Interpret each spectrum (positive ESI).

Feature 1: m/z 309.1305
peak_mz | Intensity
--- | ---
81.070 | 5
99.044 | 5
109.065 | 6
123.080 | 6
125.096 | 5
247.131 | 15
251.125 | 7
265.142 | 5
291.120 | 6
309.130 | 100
Likely formula C14H22O6 ([M+Na]+, ion C14H22NaO6+). (p = 0.97). RT = 130 s.
Assigned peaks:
309.130: precursor
291.120: C14H20NaO5+ (H2O lost)
265.142: C13H22NaO4+ (CO2 lost)
251.125: C12H20NaO4+ (C2H2O2 lost)
247.131: C13H20NaO3+ (CH2O3 lost)
109.065: C7H9O+
99.044: C5H7O2+
81.070: C6H9+

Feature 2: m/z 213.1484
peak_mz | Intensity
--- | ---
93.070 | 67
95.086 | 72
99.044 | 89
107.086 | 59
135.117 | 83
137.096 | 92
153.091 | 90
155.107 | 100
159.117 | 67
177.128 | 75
Likely formula C12H20O3 ([M+H]+, ion C12H21O3+). (p = 0.98). RT = 130 s.
Assigned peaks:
177.128: C12H17O+ (2 H2O lost)
159.117: C12H15+ (3 H2O lost)
155.107: C9H15O2+ (C3H6O lost)
153.091: C9H13O2+ (C3H8O lost)
137.096: C9H13O+ (C3H8O2 lost)
135.117: C10H15+ (C2H6O3 lost)
107.086: C8H11+
99.044: C5H7O2+
95.086: C7H11+
93.070: C7H9+

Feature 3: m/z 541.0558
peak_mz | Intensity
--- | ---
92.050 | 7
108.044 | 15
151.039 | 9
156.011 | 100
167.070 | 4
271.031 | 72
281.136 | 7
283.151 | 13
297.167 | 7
Unknown. RT = 131 s

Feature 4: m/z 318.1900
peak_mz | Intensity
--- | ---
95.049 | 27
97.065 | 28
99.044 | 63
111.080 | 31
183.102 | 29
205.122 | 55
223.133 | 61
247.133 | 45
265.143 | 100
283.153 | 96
Likely formula C15H24O6 ([M+NH4]+, ion C15H28NO6+). (p = 0.95). RT = 131 s.
Assigned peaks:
283.153: C15H23O5+ (H2O + NH3 lost)
265.143: C15H21O4+ (2 H2O + NH3 lost)
247.133: C15H19O3+ (H9NO3 lost)
223.133: C13H19O3+ (C2H9NO3 lost)
205.122: C13H17O2+
183.102: C10H15O3+
111.080: C7H11O+
99.044: C5H7O2+
97.065: C6H9O+
95.049: C6H7O+

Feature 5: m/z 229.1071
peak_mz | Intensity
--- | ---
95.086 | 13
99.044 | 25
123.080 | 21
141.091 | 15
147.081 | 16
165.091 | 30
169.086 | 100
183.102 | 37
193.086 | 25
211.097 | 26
Composition C11H17O5+; not identified further. (p = 1.00). RT = 132 s.
Assigned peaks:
211.097: C11H15O4+ (H2O lost)
193.086: C11H13O3+ (2 H2O lost)
183.102: C10H15O3+ (CH2O2 lost)
169.086: C9H13O3+ (C2H4O2 lost)
165.091: C10H13O2+ (CH2O2 + H2O lost)
147.081: C10H11O+ (CH6O4 lost)
141.091: C8H13O2+ (C3H4O3 lost)
99.044: C5H7O2+
95.086: C7H11+

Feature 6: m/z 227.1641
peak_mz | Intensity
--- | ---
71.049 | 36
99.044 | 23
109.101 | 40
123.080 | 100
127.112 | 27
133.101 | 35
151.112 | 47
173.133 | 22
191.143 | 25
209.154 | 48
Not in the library, but it fragments like 7-methylidene-10-oxo-4-propan-2-ylundec-5-enoic acid (C=C(C=CC(CCC(=O)O)C(C)C)CCC(C)=O) offset by -26.0157 = -C2H2. Ion C13H23O3+, neutral C13H22O3. Treat the relationship as a lead only. RT = 133 s.
Assigned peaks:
209.154: C13H21O2+ (H2O lost)
191.143: C13H19O+ (2 H2O lost)
173.133: C13H17+ (3 H2O lost)
151.112: C10H15O+ (C3H8O2 lost)
127.112: C8H15O+
109.101: C8H13+
99.044: C5H7O2+
71.049: C4H7O+

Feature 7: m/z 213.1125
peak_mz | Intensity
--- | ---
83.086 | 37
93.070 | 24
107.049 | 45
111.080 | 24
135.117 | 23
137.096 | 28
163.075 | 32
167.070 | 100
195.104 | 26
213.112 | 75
Composition C11H17O4+; not identified further. (p = 0.99). RT = 133 s.
Assigned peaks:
213.112: precursor
167.070: C9H11O3+ (C2H6O lost)
163.075: C10H11O2+ (CH6O2 lost)
137.096: C9H13O+ (C2H4O3 lost)
135.117: C10H15+ (CH2O4 lost)
111.080: C7H11O+
107.049: C7H7O+
93.070: C7H9+
83.086: C6H11+

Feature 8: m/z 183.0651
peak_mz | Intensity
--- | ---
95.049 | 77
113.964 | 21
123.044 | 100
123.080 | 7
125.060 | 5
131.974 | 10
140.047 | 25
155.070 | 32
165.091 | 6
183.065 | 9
Likely formula C9H10O4 ([M+H]+, ion C9H11O4+). (p = 0.95). RT = 134 s.
Assigned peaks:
183.065: precursor
155.070: C8H11O3+ (CO lost)
140.047: C7H8O3+•
125.060: C7H9O2+ (C2H2O2 lost)
123.044: C7H7O2+ (C2H4O2 lost)
95.049: C6H7O+ (C3H4O3 lost)
Chance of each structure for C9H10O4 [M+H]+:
0.28 Syringaldehyde, COc1cc(C=O)cc(OC)c1O
0.03 5-hydroxy-2,4-dimethoxybenzaldehyde, COc1cc(OC)c(C=O)cc1O
0.03 4-hydroxy-2,5-dimethoxybenzaldehyde, COc1cc(C=O)c(OC)cc1O
0.66 other

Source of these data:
Organism: Homo sapiens
Mass spectrometer: Q Exactive
Method: C18 positive ESI, Q Exactive
Material: arm skin
Extract: ethanol-water (9:1)
Clinical group: healthy
Title: Amerindians UrbanizationGradient
